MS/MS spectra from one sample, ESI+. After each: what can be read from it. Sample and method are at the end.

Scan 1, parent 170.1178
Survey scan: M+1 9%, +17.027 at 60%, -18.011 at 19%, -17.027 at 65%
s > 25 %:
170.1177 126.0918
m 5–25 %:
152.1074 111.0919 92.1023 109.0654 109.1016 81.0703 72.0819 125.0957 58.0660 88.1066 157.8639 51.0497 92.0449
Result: The ion is C9H16NO2+. Confidence 0.99. tR 0.7 min. Energy setting: 30.
Peak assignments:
m/z 58.0660 C3H8N+
m/z 72.0819 C4H10N+ (loss of C5H6O2)
m/z 81.0703 C6H9+ (loss of C3H7NO2)
m/z 109.0654 C7H9O+ (loss of C2H7NO)
m/z 109.1016 C8H13+ (loss of CH3NO2)
m/z 126.0918 C7H12NO+ (loss of C2H4O)
m/z 152.1074 C9H14NO+ (loss of H2O)
m/z 170.1177 C9H16NO2+ precursor

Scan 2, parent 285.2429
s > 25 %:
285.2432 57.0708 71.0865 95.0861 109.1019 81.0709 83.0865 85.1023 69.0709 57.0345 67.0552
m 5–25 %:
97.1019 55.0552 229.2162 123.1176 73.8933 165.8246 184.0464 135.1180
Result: The ion is C17H33O3+. Class: Glycerolipids. Confidence 1.00. tR 1.6 min. Energy setting: 30.
Peak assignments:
m/z 55.0552 C4H7+
m/z 57.0345 C3H5O+
m/z 57.0708 C4H9+
m/z 67.0552 C5H7+
m/z 69.0709 C5H9+
m/z 71.0865 C5H11+
m/z 81.0709 C6H9+
m/z 83.0865 C6H11+
m/z 85.1023 C6H13+
m/z 95.0861 C7H11+
m/z 97.1019 C7H13+
m/z 109.1019 C8H13+
m/z 123.1176 C9H15+
m/z 135.1180 C10H15+
m/z 285.2432 C17H33O3+ precursor

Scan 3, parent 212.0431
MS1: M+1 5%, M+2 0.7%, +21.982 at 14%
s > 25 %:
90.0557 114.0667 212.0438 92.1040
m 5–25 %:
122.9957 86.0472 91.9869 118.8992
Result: Best structure, with high confidence: Phosphocreatine, CN(CC(=O)O)C(=N)NP(=O)(O)O (C4H10N3O5P, [M+H]+). Class: Carboxylic acids and derivatives. Confidence 0.90. tR 0.2 min. Energy setting: 30.
Peak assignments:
m/z 90.0557 C3H8NO2+
m/z 114.0667 C4H8N3O+ (loss of H3PO4)
m/z 212.0438 C4H11N3O5P+ precursor
Structure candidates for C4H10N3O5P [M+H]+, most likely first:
Phosphocreatine, CN(CC(=O)O)C(=N)NP(=O)(O)O: 0.90
none of these: 0.10

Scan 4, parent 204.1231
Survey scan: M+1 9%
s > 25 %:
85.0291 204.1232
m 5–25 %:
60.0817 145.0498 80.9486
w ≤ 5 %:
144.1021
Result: The ion is C9H18NO4+. Class: Carboxylic acids and derivatives. Confidence 1.00. tR 0.2 min. Energy setting: 30.
Peak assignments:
m/z 60.0817 C3H10N+
m/z 85.0291 C4H5O2+
m/z 145.0498 C6H9O4+ (loss of C3H9N)
m/z 204.1232 C9H18NO4+ precursor

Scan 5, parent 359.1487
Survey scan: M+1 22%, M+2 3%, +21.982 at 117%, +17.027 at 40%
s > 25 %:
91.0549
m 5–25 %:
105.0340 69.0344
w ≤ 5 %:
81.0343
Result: C20H23O6+; most likely C20H22O6 as [M+H]+. No structure assigned. Confidence 0.87. tR 0.3 min. Energy setting: 30.
Peak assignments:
m/z 69.0344 C4H5O+
m/z 91.0549 C7H7+
m/z 105.0340 C7H5O+
Structure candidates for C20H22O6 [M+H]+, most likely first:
OCC(O)C1OC(c2ccccc2)OC2COC(c3ccccc3)OC21: 0.30
OC1COC(c2ccccc2)OC2COC(c3ccccc3)OC2C1O: 0.04
OCC1OC(c2ccccc2)OC2C(CO)OC(c3ccccc3)OC12: 0.03
OCC1OC(c2ccccc2)OC1C1OC(c2ccccc2)OC1CO: 0.03
OCC1OC(c2ccccc2)OC(C2COC(c3ccccc3)O2)C1O: 0.03
none of these: 0.57

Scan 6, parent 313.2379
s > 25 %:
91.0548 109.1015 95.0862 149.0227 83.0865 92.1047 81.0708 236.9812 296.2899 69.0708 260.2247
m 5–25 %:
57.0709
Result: The ion is C18H33O4+. Confidence 0.95. tR 1.6 min. Energy setting: 30.
Peak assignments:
m/z 57.0709 C4H9+
m/z 69.0708 C5H9+
m/z 81.0708 C6H9+
m/z 83.0865 C6H11+
m/z 91.0548 C7H7+
m/z 95.0862 C7H11+
m/z 109.1015 C8H13+

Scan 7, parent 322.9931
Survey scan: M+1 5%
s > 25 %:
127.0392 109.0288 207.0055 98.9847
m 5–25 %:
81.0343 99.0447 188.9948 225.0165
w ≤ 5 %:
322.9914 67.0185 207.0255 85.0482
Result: The ion is C6H13O11P2+. Class: Organooxygen compounds. Confidence 1.00. tR 0.2 min. Energy setting: 30.
Peak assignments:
m/z 67.0185 C4H3O+
m/z 81.0343 C5H5O+
m/z 98.9847 H4O4P+
m/z 99.0447 C5H7O2+
m/z 109.0288 C6H5O2+
m/z 127.0392 C6H7O3+
m/z 225.0165 C6H10O7P+ (loss of H3PO4)
m/z 322.9914 C6H13O11P2+ precursor
Structure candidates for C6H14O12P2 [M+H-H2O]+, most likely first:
Fosfructose, O=P(O)(O)OCC1OC(O)(COP(=O)(O)O)C(O)C1O: 0.30
1,6-di-O-phosphono-fructose, O=C(COP(=O)(O)O)C(O)C(O)C(O)COP(=O)(O)O: 0.07
none of these: 0.63

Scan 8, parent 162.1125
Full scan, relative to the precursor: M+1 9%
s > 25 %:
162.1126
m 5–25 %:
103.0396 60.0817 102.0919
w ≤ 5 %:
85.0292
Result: The ion is C7H16NO3+. Confidence 1.00. tR 0.2 min. Energy setting: 30.
Peak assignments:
m/z 60.0817 C3H10N+
m/z 85.0292 C4H5O2+ (loss of C3H11NO)
m/z 102.0919 C5H12NO+ (loss of C2H4O2)
m/z 103.0396 C4H7O3+ (loss of C3H9N)
m/z 162.1126 C7H16NO3+ precursor

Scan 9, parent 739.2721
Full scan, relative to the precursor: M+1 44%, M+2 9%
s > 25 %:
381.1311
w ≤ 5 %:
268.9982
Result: C40H44NaO12+; most likely C20H22O6 as [2M+Na]+. No structure assigned. This ion alone may not settle the call. Confidence 0.93. tR 0.3 min. Energy setting: 30.
Peak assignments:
m/z 381.1311 C29H17O+

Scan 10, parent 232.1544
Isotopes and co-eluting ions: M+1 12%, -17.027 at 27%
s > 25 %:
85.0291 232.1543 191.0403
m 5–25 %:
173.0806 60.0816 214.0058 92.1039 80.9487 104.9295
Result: Level 3: CAR 4:0 | C11H21NO4 | [M+H]+. Branching and the place of the chain on the backbone are not determined. tR 0.2 min. Energy setting: 30.
Peak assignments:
m/z 60.0816 C3H10N+
m/z 85.0291 C4H5O2+
m/z 232.1543 C11H22NO4+ precursor

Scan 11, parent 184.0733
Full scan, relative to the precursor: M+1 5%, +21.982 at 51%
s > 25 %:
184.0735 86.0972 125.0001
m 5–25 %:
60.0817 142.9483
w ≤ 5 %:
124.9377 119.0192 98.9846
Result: [M]+ of Phosphocholine (C5H15NO4P); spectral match. C[N+](C)(C)CCOP(=O)(O)O. Class: Organic nitrogen compounds > Organonitrogen compounds. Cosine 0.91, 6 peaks. tR 0.4 min. Energy setting: 30.
Peak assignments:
m/z 60.0817 C3H10N+ protonated trimethylamine
m/z 86.0972 C5H12N+ (loss of H3PO4)
m/z 98.9846 H4O4P+ (loss of C5H11N)
m/z 125.0001 C2H6O4P+ (loss of C3H9N)
m/z 184.0735 C5H15NO4P+ precursor

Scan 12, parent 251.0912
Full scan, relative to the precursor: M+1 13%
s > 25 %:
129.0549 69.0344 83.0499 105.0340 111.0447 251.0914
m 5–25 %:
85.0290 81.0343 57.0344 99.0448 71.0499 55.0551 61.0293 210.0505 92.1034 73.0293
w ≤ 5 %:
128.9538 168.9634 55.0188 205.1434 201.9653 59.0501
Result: The ion is C13H15O5+. Confidence 0.95. tR 0.4 min. Energy setting: 30.
Peak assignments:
m/z 55.0551 C4H7+
m/z 57.0344 C3H5O+
m/z 61.0293 C2H5O2+
m/z 69.0344 C4H5O+
m/z 71.0499 C4H7O+
m/z 73.0293 C3H5O2+
m/z 81.0343 C5H5O+
m/z 83.0499 C5H7O+
m/z 85.0290 C4H5O2+
m/z 99.0448 C5H7O2+
m/z 105.0340 C7H5O+
m/z 111.0447 C6H7O2+
m/z 129.0549 C6H9O3+
m/z 251.0914 C13H15O5+ precursor

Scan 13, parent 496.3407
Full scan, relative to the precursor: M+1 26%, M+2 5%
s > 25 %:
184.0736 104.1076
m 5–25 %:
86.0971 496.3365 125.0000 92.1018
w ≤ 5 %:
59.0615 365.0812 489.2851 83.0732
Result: Fragments are those of a lysophosphatidylcholine. Mass fits LPC 16:0, C24H50NO7P, as [M+H]+. tR 1.6 min. Energy setting: 30.
Peak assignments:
m/z 86.0971 C5H12N+
m/z 104.1076 C5H14NO+
m/z 125.0000 C2H6O4P+
m/z 184.0736 C5H15NO4P+

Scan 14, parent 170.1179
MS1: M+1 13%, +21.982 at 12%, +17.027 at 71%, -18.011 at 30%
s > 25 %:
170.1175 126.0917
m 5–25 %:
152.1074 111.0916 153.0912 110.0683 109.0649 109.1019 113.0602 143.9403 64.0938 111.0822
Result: The ion is C9H16NO2+. Confidence 0.98. tR 1.4 min. Energy setting: 30.
Peak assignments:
m/z 109.0649 C7H9O+ (loss of C2H7NO)
m/z 109.1019 C8H13+ (loss of CH3NO2)
m/z 113.0602 C6H9O2+ (loss of C3H7N)
m/z 126.0917 C7H12NO+ (loss of C2H4O)
m/z 152.1074 C9H14NO+ (loss of H2O)
m/z 153.0912 C9H13O2+ (loss of NH3)
m/z 170.1175 C9H16NO2+ precursor

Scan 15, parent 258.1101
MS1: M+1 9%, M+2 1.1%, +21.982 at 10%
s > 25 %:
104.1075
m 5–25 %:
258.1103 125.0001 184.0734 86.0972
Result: Putatively Glycero-3-phosphocholine (C8H21NO6P, [M]+): C[N+](C)(C)CCOP(=O)(O)OCC(O)CO. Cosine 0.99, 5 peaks. tR 0.2 min. Energy setting: 30.
Peak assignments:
m/z 86.0972 C5H12N+
m/z 104.1075 C5H14NO+
m/z 125.0001 C2H6O4P+
m/z 258.1103 C8H21NO6P+ precursor

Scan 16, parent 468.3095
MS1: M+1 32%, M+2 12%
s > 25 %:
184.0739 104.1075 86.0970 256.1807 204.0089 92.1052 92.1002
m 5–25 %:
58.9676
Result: Fragments are those of a lysophosphatidylcholine. Mass fits LPC 14:0, C22H46NO7P, as [M+H]+. tR 1.1 min. Energy setting: 30.
Peak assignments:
m/z 86.0970 C5H12N+
m/z 104.1075 C5H14NO+
m/z 184.0739 C5H15NO4P+

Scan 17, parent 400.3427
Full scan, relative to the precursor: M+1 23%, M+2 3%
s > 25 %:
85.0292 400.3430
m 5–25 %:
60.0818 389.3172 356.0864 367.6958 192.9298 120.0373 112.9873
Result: The ion is C23H46NO4+. Class: Fatty Acyls. Confidence 0.99. tR 1.4 min. Energy setting: 30.
Peak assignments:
m/z 60.0818 C3H10N+
m/z 85.0292 C4H5O2+
m/z 400.3430 C23H46NO4+ precursor

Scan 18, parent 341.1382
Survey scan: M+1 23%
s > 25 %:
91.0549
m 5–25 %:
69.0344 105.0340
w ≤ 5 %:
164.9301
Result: The ion is C20H21O5+. Confidence 1.00. tR 0.3 min. Energy setting: 30.
Peak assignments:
m/z 69.0344 C4H5O+
m/z 91.0549 C7H7+
m/z 105.0340 C7H5O+
Structure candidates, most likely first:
c1ccc(C2OCC3OCC4OC(c5ccccc5)OC4C3O2)cc1 as [M+H]+: 0.13
c1ccc(C2OCC3OC4COC(c5ccccc5)OC4C3O2)cc1 as [M+H]+: 0.11
OCC1OC(c2ccccc2)OC2C(CO)OC(c3ccccc3)OC12 as [M+H-H2O]+: 0.07
c1ccc(C2OC3COC(c4ccccc4)OC3C(C3CO3)O2)cc1 as [M+H]+: 0.06
O=C(OC1COC2C(OCc3ccccc3)COC12)c1ccccc1 as [M+H]+: 0.05
none of these: 0.58

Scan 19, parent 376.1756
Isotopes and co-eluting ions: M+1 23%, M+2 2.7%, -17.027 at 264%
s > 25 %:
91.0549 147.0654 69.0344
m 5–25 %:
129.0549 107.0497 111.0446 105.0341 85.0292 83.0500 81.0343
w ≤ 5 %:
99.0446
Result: C20H26NO6+; most likely C20H22O6 as [M+NH4]+. No structure assigned. Confidence 1.00. tR 0.3 min. Energy setting: 30.
Peak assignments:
m/z 69.0344 C4H5O+
m/z 81.0343 C5H5O+
m/z 83.0500 C5H7O+
m/z 85.0292 C4H5O2+
m/z 91.0549 C7H7+
m/z 105.0341 C7H5O+
m/z 107.0497 C7H7O+
m/z 111.0446 C6H7O2+
m/z 129.0549 C6H9O3+
m/z 147.0654 C6H11O4+
Structure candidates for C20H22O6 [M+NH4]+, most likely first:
OCC(O)C1OC(c2ccccc2)OC2COC(c3ccccc3)OC21: 0.15
OCC1OC(c2ccccc2)OC2C(CO)OC(c3ccccc3)OC12: 0.09
OCC1OC(c2ccccc2)OCC(O)C2OC(c3ccccc3)OC12: 0.06
OC1COC(c2ccccc2)OCC2OC(c3ccccc3)OC2C1O: 0.05
OC1COC(c2ccccc2)OC(C2COC(c3ccccc3)O2)C1O: 0.05
none of these: 0.60

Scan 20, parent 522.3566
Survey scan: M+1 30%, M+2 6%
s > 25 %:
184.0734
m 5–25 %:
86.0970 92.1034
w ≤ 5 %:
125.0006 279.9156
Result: The ion is C26H53NO7P+. Confidence 1.00. tR 1.5 min. Energy setting: 30.
Peak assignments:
m/z 86.0970 C5H12N+
m/z 125.0006 C2H6O4P+
m/z 184.0734 C9H12O4+•

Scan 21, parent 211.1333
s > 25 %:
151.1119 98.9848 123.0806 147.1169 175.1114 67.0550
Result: The ion is C12H19O3+. Confidence 0.91. tR 1.4 min. Energy setting: 30.
Peak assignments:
m/z 67.0550 C5H7+
m/z 123.0806 C8H11O+ (loss of C4H8O2)
m/z 147.1169 C11H15+ (loss of CH2O2 + H2O)
m/z 151.1119 C10H15O+ (loss of C2H4O2)
Structure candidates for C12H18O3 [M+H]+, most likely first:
3-butyl-5,6-dihydroxy-4,5,6,6a-tetrahydro-1H-pentalen-2-one, CCCCC1=C2CC(O)C(O)C2CC1=O: 0.12
CCC12CC3CC(C(C(=O)OC)O1)C2C3: 0.04
none of these: 0.84

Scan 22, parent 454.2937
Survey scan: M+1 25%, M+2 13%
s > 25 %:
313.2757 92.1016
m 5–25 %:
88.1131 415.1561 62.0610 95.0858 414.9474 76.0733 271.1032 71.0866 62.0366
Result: Level 3: LPE 16:0 | C21H44NO7P | [M+H]+. tR 1.5 min. Energy setting: 30.
Peak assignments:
m/z 62.0610 C2H8NO+
m/z 71.0866 C5H11+
m/z 88.1131 C5H14N+
m/z 95.0858 C7H11+
m/z 313.2757 C19H37O3+

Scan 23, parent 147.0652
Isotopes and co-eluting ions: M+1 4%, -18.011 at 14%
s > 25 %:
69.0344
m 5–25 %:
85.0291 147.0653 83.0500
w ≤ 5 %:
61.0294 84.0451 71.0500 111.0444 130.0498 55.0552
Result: The ion is C6H11O4+. Class: Organooxygen compounds. Confidence 1.00. tR 0.3 min. Energy setting: 30.
Peak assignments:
m/z 61.0294 C2H5O2+ (loss of C4H6O2)
m/z 69.0344 C4H5O+ (loss of C2H6O3)
m/z 83.0500 C5H7O+ (loss of CH2O2 + H2O)
m/z 85.0291 C4H5O2+ (loss of C2H6O2)
m/z 147.0653 C6H11O4+ precursor

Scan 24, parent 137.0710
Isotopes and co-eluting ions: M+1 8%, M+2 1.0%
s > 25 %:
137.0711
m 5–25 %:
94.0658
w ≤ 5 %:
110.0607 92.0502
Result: The ion is C7H9N2O+. Class: Pyridines and derivatives. Confidence 1.00. tR 0.2 min. Energy setting: 30.
Peak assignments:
m/z 92.0502 C6H6N+ (loss of CH3NO)
m/z 94.0658 C6H8N+ (loss of HNCO)
m/z 110.0607 C6H8NO+ (loss of HCN)
m/z 137.0711 C7H9N2O+ precursor

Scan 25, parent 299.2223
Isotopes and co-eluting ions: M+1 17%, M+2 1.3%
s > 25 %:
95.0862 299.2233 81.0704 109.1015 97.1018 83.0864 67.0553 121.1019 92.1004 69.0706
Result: Ion formula probably C17H31O4+. Confidence 0.86. tR 1.6 min. Energy setting: 30.
Peak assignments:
m/z 67.0553 C5H7+
m/z 69.0706 C5H9+
m/z 81.0704 C6H9+
m/z 83.0864 C6H11+
m/z 95.0862 C7H11+
m/z 97.1018 C7H13+
m/z 109.1015 C8H13+
m/z 121.1019 C9H13+
m/z 299.2233 C17H31O4+ precursor

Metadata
Organism: Homo sapiens
Mass spectrometer: Thermo Q Exactive Orbitrap
Material: melanoma cells
Extract: methanol
Method: positive ion mode, C18 reversed phase
Strain: A375
Sample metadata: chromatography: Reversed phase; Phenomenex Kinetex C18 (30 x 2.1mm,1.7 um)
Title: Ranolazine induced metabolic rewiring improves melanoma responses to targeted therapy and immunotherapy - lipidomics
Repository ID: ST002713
